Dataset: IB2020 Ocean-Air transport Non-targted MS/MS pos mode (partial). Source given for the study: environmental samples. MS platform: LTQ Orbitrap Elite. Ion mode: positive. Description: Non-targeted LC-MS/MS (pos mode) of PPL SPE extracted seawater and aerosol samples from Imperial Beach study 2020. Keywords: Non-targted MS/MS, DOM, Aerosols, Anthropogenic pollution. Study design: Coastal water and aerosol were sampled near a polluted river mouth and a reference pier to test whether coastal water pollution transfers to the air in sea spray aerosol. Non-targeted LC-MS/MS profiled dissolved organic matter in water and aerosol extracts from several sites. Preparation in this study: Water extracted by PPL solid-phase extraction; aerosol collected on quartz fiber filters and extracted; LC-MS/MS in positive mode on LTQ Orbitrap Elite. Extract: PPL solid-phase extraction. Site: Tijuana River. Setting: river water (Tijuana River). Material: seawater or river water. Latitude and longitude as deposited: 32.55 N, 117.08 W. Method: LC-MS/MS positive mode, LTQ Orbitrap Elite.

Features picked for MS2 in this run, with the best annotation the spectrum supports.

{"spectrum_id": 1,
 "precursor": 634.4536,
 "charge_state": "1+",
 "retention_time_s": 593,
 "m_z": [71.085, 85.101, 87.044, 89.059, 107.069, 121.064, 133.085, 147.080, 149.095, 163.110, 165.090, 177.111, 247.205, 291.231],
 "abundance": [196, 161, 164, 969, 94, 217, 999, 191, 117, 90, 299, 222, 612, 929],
 "assignment": ["C5H11+", "C6H13+", "C4H7O2+", "C4H9O2+", "C4H11O3+", "C8H9O+", "C6H13O3+", "C10H11O+", "C10H13O+", "C11H15O+", "C10H13O2+", "C8H17O4+", "C17H27O+", "C19H31O2+"]}
Assignment: [M+NH4]+ of Nonoxynol-9 (C33H60O10); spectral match. CCCCCCCCCc1ccc(OCCOCCOCCOCCOCCOCCOCCOCCOCCO)cc1. Belongs to Benzenoids > Phenol ethers.

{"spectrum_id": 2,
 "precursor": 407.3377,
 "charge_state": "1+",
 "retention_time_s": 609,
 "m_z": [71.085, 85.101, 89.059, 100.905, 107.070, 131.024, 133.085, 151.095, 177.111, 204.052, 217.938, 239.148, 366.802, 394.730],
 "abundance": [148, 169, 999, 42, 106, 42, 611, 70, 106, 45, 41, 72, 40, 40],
 "assignment": ["C5H11+", "C6H13+", "", "", "", "", "", "C6H15O4+", "", "", "", "C10H23O6+", "", ""]}
Assignment: Level 3: C22H46O6 | [M+H]+ | Laureth-5 or isomer | CCCCCCCCCCCCOCCOCCOCCOCCOCCO Chain, branch and double-bond positions are not determined. Class: Organooxygen compounds.

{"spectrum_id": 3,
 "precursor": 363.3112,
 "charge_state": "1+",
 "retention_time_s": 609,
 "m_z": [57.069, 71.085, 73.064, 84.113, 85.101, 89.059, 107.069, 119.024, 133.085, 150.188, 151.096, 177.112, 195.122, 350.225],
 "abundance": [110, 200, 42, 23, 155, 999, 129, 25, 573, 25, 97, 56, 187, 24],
 "assignment": ["C4H9+", "C5H11+", "C4H9O+", "", "C6H13+", "", "C4H11O3+", "", "", "", "C6H15O4+", "", "C8H19O5+", ""]}
Assignment: Formula C20H42O5, ion [M+H]+. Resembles 3,6,9,12-Tetraoxatetracosan-1-ol (CCCCCCCCCCCCOCCOCCOCCOCCO) but not peak for peak; possibly an isomer. Branching and double-bond position are not determined by this spectrum.

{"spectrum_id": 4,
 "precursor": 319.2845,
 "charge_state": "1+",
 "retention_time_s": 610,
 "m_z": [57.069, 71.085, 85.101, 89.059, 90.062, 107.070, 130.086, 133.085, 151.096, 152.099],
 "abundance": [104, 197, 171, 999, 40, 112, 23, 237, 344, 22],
 "assignment": ["C4H9+", "C5H11+", "C6H13+", "", "", "C4H11O3+", "", "", "C6H15O4+", ""]}
Assignment: [M+H]+, C18H38O4, CCCCCCCCCCCCOCCOCCOCCO, Triethylene Glycol Monododecyl Ether [level 2] Chain isomers are possible.

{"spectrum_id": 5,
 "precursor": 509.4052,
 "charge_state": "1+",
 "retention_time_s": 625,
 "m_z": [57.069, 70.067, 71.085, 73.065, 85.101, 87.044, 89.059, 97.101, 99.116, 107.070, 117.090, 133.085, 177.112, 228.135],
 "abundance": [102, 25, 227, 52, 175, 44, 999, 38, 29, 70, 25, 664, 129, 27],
 "assignment": ["C4H9+", "", "C5H11+", "C4H9O+", "C6H13+", "C4H7O2+", "", "", "", "C4H11O3+", "", "", "", ""]}
Assignment: Composition C27H57O8+; not identified further. Likely class: Organooxygen compounds. (p = 1.00)

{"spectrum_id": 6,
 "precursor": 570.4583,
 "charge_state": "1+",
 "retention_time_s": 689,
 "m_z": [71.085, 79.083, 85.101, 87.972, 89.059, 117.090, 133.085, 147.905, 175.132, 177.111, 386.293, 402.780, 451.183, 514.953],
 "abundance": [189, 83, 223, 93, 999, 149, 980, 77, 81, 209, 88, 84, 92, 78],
 "assignment": ["C5H11+", "", "C6H13+", "", "C4H9O2+", "C6H13O2+", "C6H13O3+", "", "C9H19O3+", "C8H17O4+", "", "", "", ""]}
Assignment: Likely formula C29H60O9 ([M+NH4]+, ion C29H64NO9+). Likely class: Organooxygen compounds. (p = 0.94).
Candidates for C29H60O9 [M+NH4]+, with the chance of each: CCCCCCCCCCCCCOCCOCCOCCOCCOCCOCCOCCOCCO (0.54); CC(C)CCCCCCCCCCOCCOCCOCCOCCOCCOCCOCCOCCO (0.05); CCCCCCCCCCCC(C)OCCOCCOCCOCCOCCOCCOCCOCCO (0.04); other (0.37)

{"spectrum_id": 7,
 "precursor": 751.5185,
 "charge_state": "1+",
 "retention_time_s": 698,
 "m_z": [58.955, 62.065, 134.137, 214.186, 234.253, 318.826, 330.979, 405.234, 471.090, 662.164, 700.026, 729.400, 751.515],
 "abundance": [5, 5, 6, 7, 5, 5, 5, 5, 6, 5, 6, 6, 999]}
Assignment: Not annotated.

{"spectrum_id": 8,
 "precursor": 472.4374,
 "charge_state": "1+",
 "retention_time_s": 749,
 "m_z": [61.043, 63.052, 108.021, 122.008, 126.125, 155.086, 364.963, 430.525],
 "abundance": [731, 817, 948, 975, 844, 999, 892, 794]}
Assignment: No confident match or formula.

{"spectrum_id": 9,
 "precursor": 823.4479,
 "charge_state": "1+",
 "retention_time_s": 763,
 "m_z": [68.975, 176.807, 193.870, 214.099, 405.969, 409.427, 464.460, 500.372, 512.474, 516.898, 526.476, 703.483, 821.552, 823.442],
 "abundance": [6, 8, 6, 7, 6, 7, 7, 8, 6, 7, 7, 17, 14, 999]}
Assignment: Unassigned.

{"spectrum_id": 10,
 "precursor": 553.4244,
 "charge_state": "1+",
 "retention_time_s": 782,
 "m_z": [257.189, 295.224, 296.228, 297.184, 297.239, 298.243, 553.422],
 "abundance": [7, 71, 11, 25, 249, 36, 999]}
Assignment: No confident match or formula.

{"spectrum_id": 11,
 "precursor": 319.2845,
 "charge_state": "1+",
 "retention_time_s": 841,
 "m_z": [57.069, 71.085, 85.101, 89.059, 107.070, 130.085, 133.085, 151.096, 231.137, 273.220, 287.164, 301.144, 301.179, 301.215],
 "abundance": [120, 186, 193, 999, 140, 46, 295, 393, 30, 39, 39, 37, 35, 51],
 "assignment": ["C4H9+", "C5H11+", "C6H13+", "", "C4H11O3+", "", "", "C6H15O4+", "", "", "", "", "", ""]}
Assignment: C18H38O4, [M+H]+: Triethylene Glycol Monododecyl Ether or an isomer (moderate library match). CCCCCCCCCCCCOCCOCCOCCO Chain, branch and double-bond positions are not determined.

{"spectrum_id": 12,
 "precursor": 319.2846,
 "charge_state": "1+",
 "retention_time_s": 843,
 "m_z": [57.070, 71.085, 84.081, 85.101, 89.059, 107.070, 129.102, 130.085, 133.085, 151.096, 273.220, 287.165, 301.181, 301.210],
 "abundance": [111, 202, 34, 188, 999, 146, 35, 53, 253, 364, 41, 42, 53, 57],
 "assignment": ["C4H9+", "C5H11+", "", "C6H13+", "", "C4H11O3+", "", "", "", "C6H15O4+", "", "", "", ""]}
Assignment: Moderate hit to Triethylene Glycol Monododecyl Ether, CCCCCCCCCCCCOCCOCCOCCO; C18H38O4 as [M+H]+. The formula is firmer than the structure. Branching and double-bond position are not determined by this spectrum.

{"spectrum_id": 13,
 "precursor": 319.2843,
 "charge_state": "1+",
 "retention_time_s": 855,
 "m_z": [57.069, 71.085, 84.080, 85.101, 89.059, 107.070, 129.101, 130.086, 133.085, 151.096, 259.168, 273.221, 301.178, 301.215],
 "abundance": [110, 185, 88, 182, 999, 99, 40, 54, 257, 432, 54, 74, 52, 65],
 "assignment": ["C4H9+", "C5H11+", "", "C6H13+", "", "C4H11O3+", "", "", "", "C6H15O4+", "", "", "", ""]}
Assignment: Level 3: C18H38O4 | [M+H]+ | Triethylene Glycol Monododecyl Ether or isomer | CCCCCCCCCCCCOCCOCCOCCO Chain, branch and double-bond positions are not determined.

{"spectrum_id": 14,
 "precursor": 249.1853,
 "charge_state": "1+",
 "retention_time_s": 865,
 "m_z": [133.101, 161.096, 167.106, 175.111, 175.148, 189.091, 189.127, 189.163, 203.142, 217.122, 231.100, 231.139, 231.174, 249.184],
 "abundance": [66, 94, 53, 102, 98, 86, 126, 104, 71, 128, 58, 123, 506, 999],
 "assignment": ["C10H13+", "C11H13O+", "C10H15O2+", "C12H15O+", "C13H19+", "", "C13H17O+", "C14H21+", "C14H19O+", "", "", "", "C16H23O+", "precursor"]}
Assignment: Composition C16H25O2+; not identified further. (p = 0.99)

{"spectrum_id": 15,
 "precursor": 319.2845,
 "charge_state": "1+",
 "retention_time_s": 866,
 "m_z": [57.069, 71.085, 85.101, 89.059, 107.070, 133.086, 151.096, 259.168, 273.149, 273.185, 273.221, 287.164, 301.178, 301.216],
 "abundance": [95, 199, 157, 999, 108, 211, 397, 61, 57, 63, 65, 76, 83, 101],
 "assignment": ["C4H9+", "C5H11+", "C6H13+", "", "C4H11O3+", "", "C6H15O4+", "", "", "", "", "", "", ""]}
Assignment: Level 3: C18H38O4 | [M+H]+ | Triethylene Glycol Monododecyl Ether or isomer | CCCCCCCCCCCCOCCOCCOCCO The spectrum does not place double bonds or branches.

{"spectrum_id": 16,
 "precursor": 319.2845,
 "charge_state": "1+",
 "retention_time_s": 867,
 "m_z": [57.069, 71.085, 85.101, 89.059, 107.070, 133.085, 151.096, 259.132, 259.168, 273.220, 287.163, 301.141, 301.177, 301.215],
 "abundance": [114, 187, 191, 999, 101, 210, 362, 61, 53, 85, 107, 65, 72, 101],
 "assignment": ["C4H9+", "C5H11+", "C6H13+", "", "C4H11O3+", "", "C6H15O4+", "", "", "", "", "", "", ""]}
Assignment: Level 3: C18H38O4 | [M+H]+ | Triethylene Glycol Monododecyl Ether or isomer | CCCCCCCCCCCCOCCOCCOCCO Branching and double-bond position are not determined by this spectrum.

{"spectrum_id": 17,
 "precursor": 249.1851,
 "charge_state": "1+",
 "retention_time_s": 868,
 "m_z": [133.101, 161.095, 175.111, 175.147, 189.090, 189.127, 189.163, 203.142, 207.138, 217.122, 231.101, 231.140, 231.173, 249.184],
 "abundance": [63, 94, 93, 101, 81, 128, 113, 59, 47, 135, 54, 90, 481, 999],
 "assignment": ["C10H13+", "C11H13O+", "C12H15O+", "C13H19+", "", "C13H17O+", "C14H21+", "C14H19O+", "", "", "", "", "C16H23O+", "precursor"]}
Assignment: Composition C16H25O2+; not identified further. (p = 0.99)

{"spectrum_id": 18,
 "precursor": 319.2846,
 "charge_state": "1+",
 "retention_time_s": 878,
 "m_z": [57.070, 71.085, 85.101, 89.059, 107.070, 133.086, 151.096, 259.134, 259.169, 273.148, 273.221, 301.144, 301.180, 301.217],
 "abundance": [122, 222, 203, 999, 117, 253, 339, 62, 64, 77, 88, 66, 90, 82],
 "assignment": ["C4H9+", "C5H11+", "C6H13+", "", "C4H11O3+", "", "C6H15O4+", "", "", "", "", "", "", ""]}
Assignment: [M+H]+ of C18H38O4. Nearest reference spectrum Triethylene Glycol Monododecyl Ether, C(O)COCCOCCOCCCCCCCCCCCC; the fit is partial, so an isomer is as likely. The spectrum does not place double bonds or branches.

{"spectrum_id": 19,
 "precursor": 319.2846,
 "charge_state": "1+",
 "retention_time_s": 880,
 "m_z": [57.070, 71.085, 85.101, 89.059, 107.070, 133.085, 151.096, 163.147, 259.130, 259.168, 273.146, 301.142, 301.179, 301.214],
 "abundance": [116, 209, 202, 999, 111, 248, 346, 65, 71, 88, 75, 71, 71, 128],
 "assignment": ["C4H9+", "C5H11+", "C6H13+", "", "C4H11O3+", "", "C6H15O4+", "", "", "", "", "", "", ""]}
Assignment: Level 3: C18H38O4 | [M+H]+ | Triethylene Glycol Monododecyl Ether or isomer | CCCCCCCCCCCCOCCOCCOCCO The spectrum does not place double bonds or branches.

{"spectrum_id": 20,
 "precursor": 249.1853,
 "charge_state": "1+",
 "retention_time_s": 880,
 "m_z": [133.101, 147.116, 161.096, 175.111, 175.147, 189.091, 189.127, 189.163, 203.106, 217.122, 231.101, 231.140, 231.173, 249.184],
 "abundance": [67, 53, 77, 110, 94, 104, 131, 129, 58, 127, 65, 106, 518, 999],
 "assignment": ["C10H13+", "C11H15+", "C11H13O+", "C12H15O+", "C13H19+", "", "C13H17O+", "C14H21+", "", "", "", "", "C16H23O+", "precursor"]}
Assignment: Composition C16H25O2+; not identified further. (p = 0.99)
